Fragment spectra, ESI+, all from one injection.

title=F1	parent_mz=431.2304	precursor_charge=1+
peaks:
pic 70.066 intensité 999 <C4H8N+>
pic 183.150 intensité 453 <C10H19N2O+>
pic 221.093 intensité 363 <C11H13N2O3+>
pic 175.087 intensité 187 <C10H11N2O+>
pic 84.081 intensité 178 <C5H10N+>
pic 86.097 intensité 164 <C5H12N+>
pic 211.144 intensité 157 <C11H19N2O2+>
pic 129.102 intensité 98 <C6H13N2O+>
pic 203.082 intensité 71 <C11H11N2O2+>
pic 334.176 intensité 53 <C17H24N3O4+>
pic 72.081 intensité 52 <C4H10N+>
pic 84.045 intensité 42 <C4H6NO+>
pic 187.144 intensité 40 <C9H19N2O2+>
pic 120.081 intensité 38
pic 115.087 intensité 31
Interpretation: Likely formula C22H30N4O5 ([M+H]+, ion C22H31N4O5+). Class: Carboxylic acids and derivatives. tR 2.3 min.

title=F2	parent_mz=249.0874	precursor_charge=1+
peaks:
pic 231.077 intensité 999 <C12H11N2O3+>
pic 249.087 intensité 998 <precursor>
pic 204.066 intensité 634 <C11H10NO3+>
pic 188.071 intensité 563 <C11H10NO2+>
pic 176.071 intensité 490 <C10H10NO2+>
pic 205.097 intensité 368 <C11H13N2O2+>
pic 203.082 intensité 292 <C11H11N2O2+>
pic 202.050 intensité 261 <C11H8NO3+>
pic 221.092 intensité 135 <C11H13N2O3+>
pic 177.103 intensité 134 <C10H13N2O+>
pic 214.050 intensité 132 <C12H8NO3+>
pic 160.076 intensité 121 <C10H10NO+>
pic 186.055 intensité 112 <C11H8NO2+>
pic 232.061 intensité 111 <C12H10NO4+>
pic 213.066 intensité 80 <C12H9N2O2+>
pic 176.035 intensité 56 <C9H6NO3+>
pic 220.061 intensité 56 <C11H10NO4+>
pic 188.035 intensité 44 <C10H6NO3+>
Interpretation: Likely formula C12H12N2O4 ([M+H]+, ion C12H13N2O4+). tR 2.3 min.

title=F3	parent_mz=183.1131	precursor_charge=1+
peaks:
pic 155.118 intensité 999 <C8H15N2O+>
pic 127.123 intensité 573 <C7H15N2+>
pic 86.097 intensité 190 <C5H12N+>
pic 98.097 intensité 128 <C6H12N+>
pic 99.055 intensité 115 <C4H7N2O+>
pic 183.113 intensité 94 <precursor>
pic 84.081 intensité 34
pic 69.070 intensité 30
Interpretation: The ion is C9H15N2O2+. Class: Carboxylic acids and derivatives. tR 2.3 min.
Ranked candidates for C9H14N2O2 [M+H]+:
- Cyclo(dehydroala-Leu), C=C1NC(=O)C(CC(C)C)NC1=O (0.22)
- Cyclo-(dehydroAla-Ile), C=C1NC(=O)C(C(C)CC)NC1=O (0.04)
- other (0.74)

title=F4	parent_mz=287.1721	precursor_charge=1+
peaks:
pic 287.172 intensité 999 <precursor>
pic 70.066 intensité 439 <C4H8N+>
pic 112.087 intensité 269 <C5H10N3+>
pic 116.071 intensité 170 <C5H10NO2+>
pic 228.123 intensité 141 <C11H18NO4+>
pic 85.065 intensité 118 <C5H9O+>
pic 175.119 intensité 82 <C6H15N4O2+>
pic 184.133 intensité 78 <C10H18NO2+>
pic 158.093 intensité 75 <C6H12N3O2+>
pic 57.070 intensité 66 <C4H9+>
pic 115.087 intensité 60 <C5H11N2O+>
pic 227.139 intensité 54 <C11H19N2O3+>
pic 72.081 intensité 48 <C4H10N+>
pic 60.056 intensité 31
pic 200.128 intensité 23 <C10H18NO3+>
pic 84.081 intensité 21 <C5H10N+>
pic 243.182 intensité 20
pic 102.091 intensité 18 <C5H12NO+>
Interpretation: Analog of Arg-C5:0 (CCCCC(=O)NC(CCCNC(=N)N)C(=O)O); mass difference +27.9949, +CO. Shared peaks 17, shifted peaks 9. So [M+H]+ of C12H22N4O4. The scaffold is a hypothesis. tR 2.3 min.

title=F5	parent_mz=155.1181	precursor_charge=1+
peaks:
pic 155.118 intensité 999 <precursor>
pic 127.123 intensité 411 <C7H15N2+>
pic 86.097 intensité 221 <C5H12N+>
pic 98.097 intensité 139 <C6H12N+>
pic 99.055 intensité 97 <C4H7N2O+>
pic 112.063 intensité 53
pic 84.081 intensité 49 <C5H10N+>
pic 113.964 intensité 44
pic 72.045 intensité 38 <C3H6NO+>
pic 69.070 intensité 36 <C5H9+>
pic 131.974 intensité 31
pic 100.112 intensité 26 <C6H14N+>
pic 72.937 intensité 24
pic 96.081 intensité 20 <C6H10N+>
pic 87.056 intensité 19 <C3H7N2O+>
pic 110.097 intensité 18 <C7H12N+>
pic 71.061 intensité 15
pic 90.948 intensité 13
Interpretation: The ion is C8H15N2O+. May be an in-source fragment of F3. tR 2.3 min.

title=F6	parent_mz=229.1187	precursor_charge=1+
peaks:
pic 101.060 intensité 999 <C5H9O2+>
pic 229.119 intensité 351 <precursor>
pic 59.050 intensité 239 <C3H7O+>
pic 144.102 intensité 97 <C7H14NO2+>
pic 84.081 intensité 83 <C5H10N+>
pic 201.124 intensité 34
pic 70.066 intensité 31
Interpretation: Likely formula C10H16N2O4 ([M+H]+, ion C10H17N2O4+). Class: Carboxylic acids and derivatives. tR 2.3 min.
Ranked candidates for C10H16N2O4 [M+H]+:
- methyl 4-(2-methyl-3,5-dioxopiperazin-1-yl)butanoate, COC(=O)CCCN1CC(=O)NC(=O)C1C (0.06)
- COC(=O)CCCNC1CC(=O)N(C)C1=O (0.05)
- other (0.89)

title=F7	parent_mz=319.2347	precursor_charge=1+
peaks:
pic 201.124 intensité 999 <C9H17N2O3+>
pic 319.235 intensité 488 <precursor>
pic 102.092 intensité 474 <C5H12NO+>
pic 84.081 intensité 454 <C5H10N+>
pic 100.039 intensité 258 <C4H6NO2+>
pic 119.118 intensité 170 <C5H15N2O+>
pic 154.087 intensité 137 <C8H12NO2+>
pic 70.066 intensité 132 <C4H8N+>
pic 165.102 intensité 122 <C9H13N2O+>
pic 86.097 intensité 76 <C5H12N+>
pic 138.091 intensité 73 <C8H12NO+>
pic 120.081 intensité 70 <C8H10N+>
pic 137.108 intensité 54 <C8H13N2+>
pic 85.089 intensité 50
pic 112.040 intensité 43 <C5H6NO2+>
pic 129.103 intensité 34
pic 84.045 intensité 34
pic 122.097 intensité 33
Interpretation: Likely formula C14H30N4O4 ([M+H]+, ion C14H31N4O4+). tR 2.4 min.
Ranked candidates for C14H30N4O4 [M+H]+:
- NCCCCCN(O)C(=O)CCC(=O)NCCCCCNO (in silico) (0.17)
- NCCCCCN(O)C(=O)CCC(=O)N(O)CCCCCN (in silico) (0.04)
- other (0.79)

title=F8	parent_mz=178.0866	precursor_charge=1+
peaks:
pic 160.076 intensité 999 <C10H10NO+>
pic 132.081 intensité 205 <C9H10N+>
pic 178.087 intensité 137 <precursor>
pic 132.045 intensité 96 <C8H6NO+>
pic 118.065 intensité 43 <C8H8N+>
Interpretation: Likely formula C10H11NO2 ([M+H]+, ion C10H12NO2+). tR 2.4 min.
Ranked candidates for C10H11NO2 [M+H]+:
- 3-(2-hydroxyethyl)-1,3-dihydroindol-2-one, O=C1Nc2ccccc2C1CCO (0.06)
- 3-hydroxy-1,3,4,5-tetrahydro-1-benzazepin-2-one, O=C1Nc2ccccc2CCC1O (0.06)
- 3a-Hydroxyfuroindoline, OC12CCOC1Nc1ccccc12 (0.04)
- CC1c2ccccc2NC(=O)C1O (in silico) (0.03)
- other (0.81)

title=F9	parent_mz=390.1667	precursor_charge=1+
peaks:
pic 390.167 intensité 999 <precursor>
pic 373.140 intensité 600 <C19H21N2O6+>
pic 317.077 intensité 417 <C15H13N2O6+>
pic 272.079 intensité 330 <C14H12N2O4+•>
pic 273.087 intensité 273 <C14H13N2O4+>
pic 233.092 intensité 190 <C12H13N2O3+>
pic 327.134 intensité 93 <C18H19N2O4+>
pic 335.088 intensité 68
pic 255.077 intensité 47 <C14H11N2O3+>
pic 84.081 intensité 38 <C5H10N+>
pic 289.082 intensité 34 <C14H13N2O5+>
pic 271.072 intensité 30 <C14H11N2O4+>
pic 218.081 intensité 30 <C12H12NO3+>
pic 344.160 intensité 28 <C18H22N3O4+>
pic 129.102 intensité 27 <C6H13N2O+>
Interpretation: The ion is C19H24N3O6+. tR 2.4 min.

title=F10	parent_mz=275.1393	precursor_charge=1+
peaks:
pic 229.134 intensité 999 <C14H17N2O+>
pic 275.139 intensité 638 <precursor>
pic 82.065 intensité 419 <C5H8N+>
pic 201.139 intensité 251 <C13H17N2+>
pic 120.081 intensité 223 <C8H10N+>
pic 128.071 intensité 139 <C6H10NO2+>
pic 91.054 intensité 104 <C7H7+>
pic 84.081 intensité 97 <C5H10N+>
pic 138.079 intensité 83
pic 212.107 intensité 58 <C14H14NO+>
pic 100.076 intensité 57 <C5H10NO+>
pic 137.071 intensité 31
pic 172.112 intensité 31
Interpretation: Likely formula C15H18N2O3 ([M+H]+, ion C15H19N2O3+). Class: Carboxylic acids and derivatives. tR 2.5 min.
Ranked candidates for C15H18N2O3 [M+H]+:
- O=C(NC(Cc1ccccc1)C(=O)O)C1=NCCCC1 (in silico) (0.15)
- other (0.85)

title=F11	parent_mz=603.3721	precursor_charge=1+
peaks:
pic 201.124 intensité 999 <C9H17N2O3+>
pic 86.097 intensité 807 <C5H12N+>
pic 168.102 intensité 685 <C9H14NO2+>
pic 84.081 intensité 620 <C5H10N+>
pic 185.129 intensité 600 <C9H17N2O2+>
pic 100.039 intensité 559 <C4H6NO2+>
pic 219.134 intensité 432 <C9H19N2O4+>
pic 603.372 intensité 383 <precursor>
pic 385.245 intensité 352 <C18H33N4O5+>
pic 267.134 intensité 326 <C13H19N2O4+>
pic 419.251 intensité 225 <C18H35N4O7+>
pic 102.091 intensité 215 <C5H12NO+>
pic 183.113 intensité 151 <C9H15N2O2+>
pic 165.103 intensité 134 <C9H13N2O+>
pic 154.087 intensité 123 <C8H12NO2+>
pic 301.140 intensité 118 <C13H21N2O6+>
pic 70.066 intensité 115 <C4H8N+>
pic 283.129 intensité 92 <C13H19N2O5+>
Interpretation: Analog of dehydroxynocardamine (O=C1CCC(=O)NCCCCCN(O)C(=O)CCC(=O)NCCCCCN(O)C(=O)CCC(=O)NCCCCCN1); mass difference +18.0106, +H2O. 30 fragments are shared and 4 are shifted. That gives C27H51N6O9+. Reads as water added: a hydrated form, or a less dehydrated ion of the same compound. The formula is firmer than the structure. tR 2.5 min.

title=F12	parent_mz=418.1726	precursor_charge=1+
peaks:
pic 418.173 intensité 999 <precursor>
pic 359.124 intensité 224 <C18H19N2O6+>
pic 358.140 intensité 117 <C18H20N3O5+>
pic 317.077 intensité 109 <C15H13N2O6+>
pic 273.087 intensité 85 <C14H13N2O4+>
pic 100.076 intensité 74 <C5H10NO+>
pic 217.098 intensité 67 <C12H13N2O2+>
pic 272.080 intensité 67 <C14H12N2O4+•>
pic 315.134 intensité 64 <C17H19N2O4+>
pic 297.124 intensité 64 <C17H17N2O3+>
pic 314.151 intensité 59 <C17H20N3O3+>
pic 233.093 intensité 49 <C12H13N2O3+>
pic 339.146 intensité 45 <C18H19N4O3+>
pic 313.119 intensité 42 <C17H17N2O4+>
pic 140.082 intensité 28 <C6H10N3O+>
pic 269.093 intensité 23 <C15H13N2O3+>
pic 338.162 intensité 21 <C18H20N5O2+>
pic 287.103 intensité 20 <C15H15N2O4+>
Interpretation: Likely formula C19H23N5O6 ([M+H]+, ion C19H24N5O6+). tR 2.5 min.

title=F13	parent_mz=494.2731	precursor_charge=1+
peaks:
pic 110.071 intensité 999 <C5H8N3+>
pic 494.272 intensité 519 <precursor>
pic 84.081 intensité 474 <C5H10N+>
pic 129.102 intensité 381 <C6H13N2O+>
pic 397.257 intensité 332 <C18H33N6O4+>
pic 336.167 intensité 253 <C15H22N5O4+>
pic 339.203 intensité 247 <C16H27N4O4+>
pic 284.172 intensité 246 <C12H22N5O3+>
pic 164.082 intensité 197 <C8H10N3O+>
pic 466.278 intensité 183 <C21H36N7O5+>
pic 156.077 intensité 173 <C6H10N3O2+>
pic 221.140 intensité 167
pic 251.151 intensité 166 <C12H19N4O2+>
pic 70.066 intensité 163 <C4H8N+>
pic 449.251 intensité 162 <C21H33N6O5+>
pic 86.097 intensité 160 <C5H12N+>
pic 364.163 intensité 159 <C16H22N5O5+>
pic 322.177 intensité 129 <C16H24N3O4+>
Interpretation: Likely formula C22H35N7O6 ([M+H]+, ion C22H36N7O6+). tR 2.5 min.

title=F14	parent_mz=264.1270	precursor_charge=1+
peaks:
pic 200.128 intensité 999 <C10H18NO3+>
pic 166.054 intensité 637 <C5H12NO3S+>
pic 154.123 intensité 278 <C9H16NO+>
pic 74.024 intensité 262 <C2H4NO2+>
pic 56.050 intensité 236 <C3H6N+>
pic 75.027 intensité 157 <C3H7S+>
pic 70.066 intensité 127 <C4H8N+>
pic 149.027 intensité 96 <C5H9O3S+>
pic 99.081 intensité 47 <C6H11O+>
pic 71.069 intensité 45
pic 102.055 intensité 43 <C4H8NO2+>
pic 71.086 intensité 41 <C5H11+>
pic 246.116 intensité 36
pic 116.071 intensité 33
Interpretation: Likely formula C11H21NO4S ([M+H]+, ion C11H22NO4S+). Class: Carboxylic acids and derivatives. tR 2.5 min.

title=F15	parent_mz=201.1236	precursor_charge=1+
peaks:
pic 100.040 intensité 999 <C4H6NO2+>
pic 201.124 intensité 703 <precursor>
pic 84.081 intensité 654 <C5H10N+>
pic 102.092 intensité 255 <C5H12NO+>
pic 112.040 intensité 235 <C5H6NO2+>
pic 154.087 intensité 205 <C8H12NO2+>
pic 165.103 intensité 194 <C9H13N2O+>
pic 137.108 intensité 159 <C8H13N2+>
pic 138.092 intensité 158 <C8H12NO+>
pic 84.045 intensité 132 <C4H6NO+>
pic 140.071 intensité 97 <C7H10NO2+>
pic 168.102 intensité 81
pic 67.055 intensité 78 <C5H7+>
pic 122.097 intensité 70 <C8H12N+>
pic 69.070 intensité 60 <C5H9+>
pic 130.050 intensité 57 <C5H8NO3+>
pic 85.089 intensité 54
pic 120.081 intensité 48 <C8H10N+>
Interpretation: The ion is C9H17N2O3+. tR 2.5 min.

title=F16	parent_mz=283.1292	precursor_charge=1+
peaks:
pic 84.081 intensité 999 <C5H10N+>
pic 100.039 intensité 970 <C4H6NO2+>
pic 283.130 intensité 942 <precursor>
pic 184.097 intensité 909 <C9H14NO3+>
pic 165.103 intensité 644 <C9H13N2O+>
pic 69.070 intensité 501 <C5H9+>
pic 128.034 intensité 372 <C5H6NO3+>
pic 154.087 intensité 358 <C8H12NO2+>
pic 101.024 intensité 352 <C4H5O3+>
pic 73.029 intensité 278 <C3H5O2+>
pic 55.018 intensité 276 <C3H3O+>
pic 116.034 intensité 269 <C4H6NO3+>
pic 183.113 intensité 257 <C9H15N2O2+>
pic 138.092 intensité 140 <C8H12NO+>
pic 67.055 intensité 139 <C5H7+>
pic 112.039 intensité 134 <C5H6NO2+>
pic 137.108 intensité 130 <C8H13N2+>
pic 168.102 intensité 119 <C9H14NO2+>
Interpretation: The ion is C13H19N2O5+. tR 2.5 min.

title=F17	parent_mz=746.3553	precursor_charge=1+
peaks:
pic 70.066 intensité 999 <C4H8N+>
pic 217.134 intensité 546 <C13H17N2O+>
pic 244.166 intensité 379 <C11H22N3O3+>
pic 129.102 intensité 216 <C6H13N2O+>
pic 84.081 intensité 163 <C5H10N+>
pic 147.113 intensité 161 <C6H15N2O2+>
pic 259.075 intensité 136
pic 226.156 intensité 134 <C11H20N3O2+>
pic 167.082 intensité 117 <C8H11N2O2+>
pic 195.077 intensité 91 <C9H11N2O3+>
pic 120.081 intensité 52 <C8H10N+>
pic 130.087 intensité 47 <C6H12NO2+>
pic 292.130 intensité 36
pic 245.129 intensité 32
pic 746.354 intensité 31 <precursor>
Interpretation: The ion is C35H52N7O9S+. Class: Polypeptides. tR 2.6 min.

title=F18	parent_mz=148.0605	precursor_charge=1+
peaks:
pic 84.045 intensité 999 <C4H6NO+>
pic 102.055 intensité 316 <C4H8NO2+>
pic 130.050 intensité 252 <C5H8NO3+>
pic 148.061 intensité 58 <precursor>
Interpretation: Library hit: glutamic acid; C5H9NO4; [M+H]+; NC(CCC(=O)O)C(=O)O. tR 2.6 min.

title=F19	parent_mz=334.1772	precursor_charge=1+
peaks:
pic 221.093 intensité 999 <C11H13N2O3+>
pic 70.066 intensité 745 <C4H8N+>
pic 86.097 intensité 612 <C5H12N+>
pic 175.087 intensité 601 <C10H11N2O+>
pic 120.081 intensité 216 <C8H10N+>
pic 203.082 intensité 184 <C11H11N2O2+>
pic 217.134 intensité 172 <C13H17N2O+>
pic 334.176 intensité 122 <precursor>
pic 158.060 intensité 116 <C10H8NO+>
pic 130.065 intensité 97 <C9H8N+>
pic 159.092 intensité 79 <C10H11N2+>
pic 237.123 intensité 65 <C12H17N2O3+>
pic 245.129 intensité 53 <C14H17N2O2+>
pic 84.081 intensité 51 <C5H10N+>
pic 204.066 intensité 48 <C11H10NO3+>
pic 157.076 intensité 41 <C10H9N2+>
pic 129.102 intensité 37
pic 316.166 intensité 36
Interpretation: Likely formula C17H23N3O4 ([M+H]+, ion C17H24N3O4+). tR 2.6 min.
Ranked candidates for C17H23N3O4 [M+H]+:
- CC(C)CC(N)C(=O)NC(CC1C(=O)Nc2ccccc21)C(=O)O (in silico) (0.11)
- other (0.89)

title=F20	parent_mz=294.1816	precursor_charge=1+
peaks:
pic 294.182 intensité 999 <precursor>
pic 152.107 intensité 752 <C9H14NO+>
pic 84.081 intensité 134 <C5H10N+>
pic 99.092 intensité 51 <C5H11N2+>
pic 129.102 intensité 42 <C6H13N2O+>
pic 70.066 intensité 31 <C4H8N+>
Interpretation: The ion is C15H24N3O3+. tR 2.6 min.

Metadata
Study organism: Bacteria
Instrument: Q Exactive
This injection: strain: JB182
Project: Cheese culture extracts 20190516
